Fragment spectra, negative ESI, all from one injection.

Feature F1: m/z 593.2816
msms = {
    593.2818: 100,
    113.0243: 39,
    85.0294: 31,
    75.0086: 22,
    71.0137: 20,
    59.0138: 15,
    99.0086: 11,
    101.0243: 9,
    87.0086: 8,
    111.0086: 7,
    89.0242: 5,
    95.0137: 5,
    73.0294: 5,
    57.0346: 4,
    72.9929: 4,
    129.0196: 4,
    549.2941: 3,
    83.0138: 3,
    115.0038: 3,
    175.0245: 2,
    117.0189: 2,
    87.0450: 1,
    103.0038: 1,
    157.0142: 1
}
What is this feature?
The ion is C27H45O14-. Estimated probability 0.98. CE 27.5.
Peak assignments: 57.0346 C3H5O-; 59.0138 C2H3O2-; 71.0137 C3H3O2-; 72.9929 C2HO3-; 73.0294 C3H5O2-; 75.0086 C2H3O3-; 83.0138 C4H3O2-; 85.0294 C4H5O2-; 87.0086 C3H3O3-; 89.0242 C3H5O3-; 95.0137 C5H3O2-; 99.0086 C4H3O3-; 101.0243 C4H5O3-; 111.0086 C5H3O3-; 113.0243 C5H5O3-; 115.0038 C4H3O4-; 117.0189 C4H5O4-; 129.0196 C5H5O4-; 175.0245 C6H7O6-; 549.2941 C26H45O12- (loss of CO2); 593.2818 precursor

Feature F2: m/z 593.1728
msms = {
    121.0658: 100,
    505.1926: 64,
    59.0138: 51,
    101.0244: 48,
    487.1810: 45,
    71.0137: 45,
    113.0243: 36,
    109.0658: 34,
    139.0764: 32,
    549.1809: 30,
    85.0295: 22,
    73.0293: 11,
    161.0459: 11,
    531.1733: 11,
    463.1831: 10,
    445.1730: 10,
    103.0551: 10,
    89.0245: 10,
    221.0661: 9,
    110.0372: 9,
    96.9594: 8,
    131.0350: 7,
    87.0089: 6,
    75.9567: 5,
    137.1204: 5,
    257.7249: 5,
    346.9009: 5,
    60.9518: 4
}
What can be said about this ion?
C24H33O17-; most likely C24H34O17 as [M-H]-. No structure assigned. Estimated probability 0.92. CE 27.5.
Peak assignments: 59.0138 C2H3O2-; 71.0137 C3H3O2-; 73.0293 C3H5O2-; 85.0295 C4H5O2-; 87.0089 C3H3O3-; 89.0245 C3H5O3-; 101.0244 C4H5O3-; 103.0551 C8H7-; 109.0658 C7H9O-; 113.0243 C5H5O3-; 121.0658 C8H9O-; 131.0350 C5H7O4-; 139.0764 C8H11O2-; 161.0459 C6H9O5-; 221.0661 C8H13O7-; 445.1730 C20H29O11-; 463.1831 C20H31O12-; 505.1926 C22H33O13- (loss of C2O4); 531.1733 C23H31O14- (loss of CH2O3)

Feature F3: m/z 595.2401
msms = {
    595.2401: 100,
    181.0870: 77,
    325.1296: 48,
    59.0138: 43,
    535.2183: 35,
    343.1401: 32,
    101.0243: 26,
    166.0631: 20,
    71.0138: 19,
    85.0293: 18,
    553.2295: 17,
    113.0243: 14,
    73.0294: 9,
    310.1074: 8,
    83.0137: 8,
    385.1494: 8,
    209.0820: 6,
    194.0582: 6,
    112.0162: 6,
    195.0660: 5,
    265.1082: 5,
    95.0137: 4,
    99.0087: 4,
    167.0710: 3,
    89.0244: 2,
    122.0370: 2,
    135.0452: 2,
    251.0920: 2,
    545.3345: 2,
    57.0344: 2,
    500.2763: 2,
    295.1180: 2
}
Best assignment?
The ion is C29H39O13-. Estimated probability 1.00. CE 27.5.
Peak assignments: 59.0138 C2H3O2-; 71.0138 C3H3O2-; 73.0294 C3H5O2-; 83.0137 C4H3O2-; 85.0293 C4H5O2-; 95.0137 C5H3O2-; 99.0087 C4H3O3-; 101.0243 C4H5O3-; 113.0243 C5H5O3-; 166.0631 C9H10O3-•; 167.0710 C9H11O3-; 181.0870 C10H13O3-; 195.0660 C10H11O4-; 209.0820 C11H13O4-; 265.1082 C14H17O5-; 310.1074 C15H18O7-•; 325.1296 C16H21O7-; 343.1401 C16H23O8-; 535.2183 C27H35O11- (loss of C2H4O2); 553.2295 C27H37O12- (loss of C2H2O); 595.2401 precursor

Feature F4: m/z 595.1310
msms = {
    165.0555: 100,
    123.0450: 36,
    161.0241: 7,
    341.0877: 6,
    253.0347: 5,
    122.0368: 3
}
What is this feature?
The ion is C26H27O16-. Estimated probability 0.93. CE 27.5.
Peak assignments: 123.0450 C7H7O2-; 161.0241 C9H5O3-; 165.0555 C9H9O3-; 341.0877 C15H17O9-

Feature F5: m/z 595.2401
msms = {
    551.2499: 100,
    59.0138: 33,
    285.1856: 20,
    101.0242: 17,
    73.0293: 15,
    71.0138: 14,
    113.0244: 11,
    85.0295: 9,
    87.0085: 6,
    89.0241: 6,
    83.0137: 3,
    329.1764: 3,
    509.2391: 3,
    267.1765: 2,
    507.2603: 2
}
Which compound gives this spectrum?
C29H39O13-; most likely C29H40O13 as [M-H]-. No structure assigned. Estimated probability 0.94. CE 27.5.
Peak assignments: 59.0138 C2H3O2-; 71.0138 C3H3O2-; 73.0293 C3H5O2-; 85.0295 C4H5O2-; 87.0085 C3H3O3-; 89.0241 C3H5O3-; 101.0242 C4H5O3-; 113.0244 C5H5O3-; 285.1856 C19H25O2-; 551.2499 C28H39O11- (loss of CO2)

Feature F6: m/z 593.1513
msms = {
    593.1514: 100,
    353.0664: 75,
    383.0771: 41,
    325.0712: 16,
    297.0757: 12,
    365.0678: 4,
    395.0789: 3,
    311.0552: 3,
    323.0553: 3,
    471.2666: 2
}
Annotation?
Vicenin 2, C27H30O15, [M-H]-, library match (level 2). SMILES c12c(O)c(C3OC(CO)C(O)C(O)C3O)c(O)c(C3OC(CO)C(O)C(O)C3O)c1oc(-c1ccc(O)cc1)cc2=O Ambiguous: 5,7-dihydroxy-3-(4-hydroxyphenyl)-6,8-bis[3,4,5-trihydroxy-6-(hydroxymethyl)oxan-2-yl]chromen-4-one (O=c1c(-c2ccc(O)cc2)coc2c(C3OC(CO)C(O)C(O)C3O)c(O)c(C3OC(CO)C(O)C(O)C3O)c(O)c12) fits too. Class: Flavonoids. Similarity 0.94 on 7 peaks. CE 27.5.
Peak assignments: 325.0712 C18H13O6-; 353.0664 C19H13O7-; 365.0678 C20H13O7-; 383.0771 C20H15O8-; 395.0789 C21H15O8-; 593.1514 precursor

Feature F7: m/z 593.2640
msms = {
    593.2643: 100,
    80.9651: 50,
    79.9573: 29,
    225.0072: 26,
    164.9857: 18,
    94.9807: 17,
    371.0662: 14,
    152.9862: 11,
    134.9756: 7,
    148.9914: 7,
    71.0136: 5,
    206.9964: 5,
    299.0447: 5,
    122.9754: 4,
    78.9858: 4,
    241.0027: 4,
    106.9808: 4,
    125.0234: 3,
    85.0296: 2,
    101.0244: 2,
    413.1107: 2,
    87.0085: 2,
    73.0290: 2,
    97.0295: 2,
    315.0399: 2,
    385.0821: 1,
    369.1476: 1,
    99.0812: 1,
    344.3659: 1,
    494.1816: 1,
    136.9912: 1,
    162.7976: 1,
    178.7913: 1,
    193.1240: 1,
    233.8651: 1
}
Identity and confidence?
C27H45O12S-; most likely C27H46O12S as [M-H]-. No structure assigned. Estimated probability 0.95. CE 27.5.
Peak assignments: 71.0136 C3H3O2-; 78.9858 CH3O2S-; 80.9651 HO3S-; 94.9807 CH3O3S-; 106.9808 C2H3O3S-; 122.9754 C2H3O4S-; 134.9756 C3H3O4S-; 148.9914 C4H5O4S-; 152.9862 C3H5O5S-; 164.9857 C4H5O5S-; 206.9964 C6H7O6S-; 225.0072 C6H9O7S-; 241.0027 C6H9O8S-; 299.0447 C9H15O9S-; 371.0662 C12H19O11S-; 593.2643 precursor

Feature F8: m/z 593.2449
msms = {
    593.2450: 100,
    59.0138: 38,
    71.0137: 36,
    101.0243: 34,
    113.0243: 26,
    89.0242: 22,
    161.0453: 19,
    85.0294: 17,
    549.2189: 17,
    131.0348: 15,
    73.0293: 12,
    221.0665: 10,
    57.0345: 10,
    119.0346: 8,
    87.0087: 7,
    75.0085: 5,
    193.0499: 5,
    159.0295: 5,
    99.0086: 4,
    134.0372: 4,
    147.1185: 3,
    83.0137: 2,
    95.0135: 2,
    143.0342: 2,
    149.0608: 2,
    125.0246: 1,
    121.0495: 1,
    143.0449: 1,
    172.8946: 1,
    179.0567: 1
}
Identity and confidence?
The ion is C26H41O15-. Estimated probability 0.95. CE 27.5.
Peak assignments: 57.0345 C3H5O-; 59.0138 C2H3O2-; 71.0137 C3H3O2-; 73.0293 C3H5O2-; 75.0085 C2H3O3-; 83.0137 C4H3O2-; 85.0294 C4H5O2-; 87.0087 C3H3O3-; 89.0242 C3H5O3-; 95.0135 C5H3O2-; 99.0086 C4H3O3-; 101.0243 C4H5O3-; 113.0243 C5H5O3-; 119.0346 C4H7O4-; 131.0348 C5H7O4-; 147.1185 C11H15-; 149.0608 C9H9O2-; 159.0295 C6H7O5-; 161.0453 C6H9O5-; 221.0665 C8H13O7-; 549.2189 C24H37O14- (loss of C2H4O); 593.2450 precursor

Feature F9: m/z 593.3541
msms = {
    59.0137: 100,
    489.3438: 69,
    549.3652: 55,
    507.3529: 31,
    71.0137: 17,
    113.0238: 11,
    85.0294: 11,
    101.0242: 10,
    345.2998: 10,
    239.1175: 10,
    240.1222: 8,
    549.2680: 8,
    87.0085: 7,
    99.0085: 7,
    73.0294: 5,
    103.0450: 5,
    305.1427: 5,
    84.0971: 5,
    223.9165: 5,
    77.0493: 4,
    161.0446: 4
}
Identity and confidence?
C29H53O12-; most likely C29H54O12 as [M-H]-. No structure assigned. Estimated probability 0.93. CE 27.5.
Peak assignments: 59.0137 C2H3O2-; 71.0137 C3H3O2-; 73.0294 C3H5O2-; 85.0294 C4H5O2-; 87.0085 C3H3O3-; 99.0085 C4H3O3-; 101.0242 C4H5O3-; 113.0238 C5H5O3-; 489.3438 C26H49O8-; 549.3652 C28H53O10- (loss of CO2)

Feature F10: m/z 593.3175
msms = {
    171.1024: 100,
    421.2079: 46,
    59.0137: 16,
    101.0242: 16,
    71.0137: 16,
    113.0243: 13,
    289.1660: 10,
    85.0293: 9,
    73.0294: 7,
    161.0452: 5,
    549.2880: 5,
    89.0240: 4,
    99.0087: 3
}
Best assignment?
The ion is C28H49O13-. Estimated probability 0.94. CE 27.5.
Peak assignments: 59.0137 C2H3O2-; 71.0137 C3H3O2-; 73.0294 C3H5O2-; 85.0293 C4H5O2-; 89.0240 C3H5O3-; 101.0242 C4H5O3-; 113.0243 C5H5O3-; 161.0452 C6H9O5-; 171.1024 C9H15O3-; 289.1660 C14H25O6-; 421.2079 C19H33O10-

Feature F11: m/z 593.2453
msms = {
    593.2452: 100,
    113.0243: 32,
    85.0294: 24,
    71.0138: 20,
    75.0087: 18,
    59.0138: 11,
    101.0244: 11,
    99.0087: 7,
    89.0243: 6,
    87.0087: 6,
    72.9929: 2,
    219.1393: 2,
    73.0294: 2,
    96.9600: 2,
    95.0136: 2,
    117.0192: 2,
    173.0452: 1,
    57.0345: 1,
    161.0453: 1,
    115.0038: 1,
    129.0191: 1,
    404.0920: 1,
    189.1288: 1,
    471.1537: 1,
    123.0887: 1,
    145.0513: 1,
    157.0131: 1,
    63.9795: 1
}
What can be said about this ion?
The ion is C26H41O15-. Estimated probability 0.95. CE 27.5.
Peak assignments: 57.0345 C3H5O-; 59.0138 C2H3O2-; 71.0138 C3H3O2-; 72.9929 C2HO3-; 73.0294 C3H5O2-; 75.0087 C2H3O3-; 85.0294 C4H5O2-; 87.0087 C3H3O3-; 89.0243 C3H5O3-; 95.0136 C5H3O2-; 99.0087 C4H3O3-; 101.0244 C4H5O3-; 113.0243 C5H5O3-; 117.0192 C4H5O4-; 161.0453 C6H9O5-; 173.0452 C7H9O5-; 219.1393 C14H19O2-; 593.2452 precursor

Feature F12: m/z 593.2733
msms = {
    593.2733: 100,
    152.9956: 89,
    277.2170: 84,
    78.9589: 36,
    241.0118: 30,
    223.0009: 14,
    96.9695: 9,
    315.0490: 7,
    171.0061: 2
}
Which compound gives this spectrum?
lysophosphatidylinositol; LPI 18:3; C27H47O12P; [M-H]-. Double-bond position and branching are not determined. CE 27.5.
Peak assignments: 78.9589 O3P-; 96.9695 H2O4P-; 152.9956 C3H6O5P-; 223.0009 C6H8O7P-; 241.0118 C6H10O8P-; 277.2170 C18H29O2-; 315.0490 C9H16O10P-; 593.2733 precursor

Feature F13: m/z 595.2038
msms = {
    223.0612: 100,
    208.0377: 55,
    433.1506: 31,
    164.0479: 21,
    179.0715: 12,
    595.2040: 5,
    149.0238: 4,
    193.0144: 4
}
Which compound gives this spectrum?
C28H35O14-; most likely C28H36O14 as [M-H]-. No structure assigned. Estimated probability 0.98. CE 27.5.
Peak assignments: 149.0238 C8H5O3-; 164.0479 C9H8O3-•; 179.0715 C10H11O3-; 208.0377 C10H8O5-•; 223.0612 C11H11O5-; 433.1506 C22H25O9-; 595.2040 precursor

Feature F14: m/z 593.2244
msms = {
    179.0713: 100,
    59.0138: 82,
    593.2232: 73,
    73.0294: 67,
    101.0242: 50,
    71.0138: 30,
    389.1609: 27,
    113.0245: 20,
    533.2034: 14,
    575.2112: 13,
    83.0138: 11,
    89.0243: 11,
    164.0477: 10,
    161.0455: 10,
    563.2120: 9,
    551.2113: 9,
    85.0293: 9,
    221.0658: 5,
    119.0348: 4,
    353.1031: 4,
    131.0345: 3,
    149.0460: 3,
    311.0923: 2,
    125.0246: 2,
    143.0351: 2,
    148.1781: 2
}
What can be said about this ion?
The ion is C29H37O13-. Estimated probability 0.99. CE 27.5.
Peak assignments: 59.0138 C2H3O2-; 71.0138 C3H3O2-; 73.0294 C3H5O2-; 83.0138 C4H3O2-; 85.0293 C4H5O2-; 89.0243 C3H5O3-; 101.0242 C4H5O3-; 113.0245 C5H5O3-; 119.0348 C4H7O4-; 161.0455 C6H9O5-; 179.0713 C10H11O3-; 353.1031 C20H17O6-; 389.1609 C21H25O7-; 533.2034 C27H33O11- (loss of C2H4O2); 593.2232 precursor

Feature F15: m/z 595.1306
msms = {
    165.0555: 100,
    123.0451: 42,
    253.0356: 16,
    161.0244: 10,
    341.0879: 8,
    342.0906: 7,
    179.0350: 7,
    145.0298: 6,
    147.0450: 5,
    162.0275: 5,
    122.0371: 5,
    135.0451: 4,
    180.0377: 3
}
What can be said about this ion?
The ion is C26H27O16-. Estimated probability 0.93. CE 27.5.
Peak assignments: 123.0451 C7H7O2-; 145.0298 C9H5O2-; 147.0450 C9H7O2-; 161.0244 C9H5O3-; 165.0555 C9H9O3-; 179.0350 C9H7O4-; 253.0356 C11H9O7-; 341.0879 C15H17O9-

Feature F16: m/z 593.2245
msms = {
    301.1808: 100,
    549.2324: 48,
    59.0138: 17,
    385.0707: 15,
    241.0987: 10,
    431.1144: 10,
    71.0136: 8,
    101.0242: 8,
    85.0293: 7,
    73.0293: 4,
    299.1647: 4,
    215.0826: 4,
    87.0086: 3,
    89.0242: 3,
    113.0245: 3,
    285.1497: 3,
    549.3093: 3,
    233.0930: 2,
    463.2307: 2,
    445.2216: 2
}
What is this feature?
The ion is C29H37O13-. Estimated probability 0.91. CE 27.5.
Peak assignments: 59.0138 C2H3O2-; 71.0136 C3H3O2-; 73.0293 C3H5O2-; 85.0293 C4H5O2-; 101.0242 C4H5O3-; 301.1808 C19H25O3-

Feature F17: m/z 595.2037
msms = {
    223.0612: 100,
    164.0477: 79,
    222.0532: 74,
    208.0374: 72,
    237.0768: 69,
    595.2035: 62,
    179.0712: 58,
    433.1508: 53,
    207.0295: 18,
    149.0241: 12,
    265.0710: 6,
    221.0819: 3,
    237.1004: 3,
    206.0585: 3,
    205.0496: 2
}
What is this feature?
C28H35O14-; most likely C28H36O14 as [M-H]-. No structure assigned. Estimated probability 0.97. CE 27.5.
Peak assignments: 149.0241 C8H5O3-; 164.0477 C9H8O3-•; 179.0712 C10H11O3-; 207.0295 C10H7O5-; 208.0374 C10H8O5-•; 222.0532 C11H10O5-•; 223.0612 C11H11O5-; 237.0768 C12H13O5-; 433.1508 C22H25O9-; 595.2035 precursor

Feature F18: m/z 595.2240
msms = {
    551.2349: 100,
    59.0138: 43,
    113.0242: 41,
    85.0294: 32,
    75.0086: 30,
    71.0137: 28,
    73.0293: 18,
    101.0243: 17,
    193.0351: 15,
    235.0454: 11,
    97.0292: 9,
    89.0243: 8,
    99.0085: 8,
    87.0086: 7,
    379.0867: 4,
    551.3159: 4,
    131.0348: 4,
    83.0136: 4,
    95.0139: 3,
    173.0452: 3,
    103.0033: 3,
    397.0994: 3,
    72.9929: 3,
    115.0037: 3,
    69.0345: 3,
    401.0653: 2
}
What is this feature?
The ion is best explained as C25H39O16-. CE 27.5.
Peak assignments: 59.0138 C2H3O2-; 71.0137 C3H3O2-; 73.0293 C3H5O2-; 75.0086 C2H3O3-; 85.0294 C4H5O2-; 87.0086 C3H3O3-; 89.0243 C3H5O3-; 97.0292 C5H5O2-; 99.0085 C4H3O3-; 101.0243 C4H5O3-; 113.0242 C5H5O3-; 193.0351 C6H9O7-; 551.2349 C24H39O14- (loss of CO2)

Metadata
Species named by the depositors: Selaginella moellendorffii
Mass spectrometer: Q Exactive
Project: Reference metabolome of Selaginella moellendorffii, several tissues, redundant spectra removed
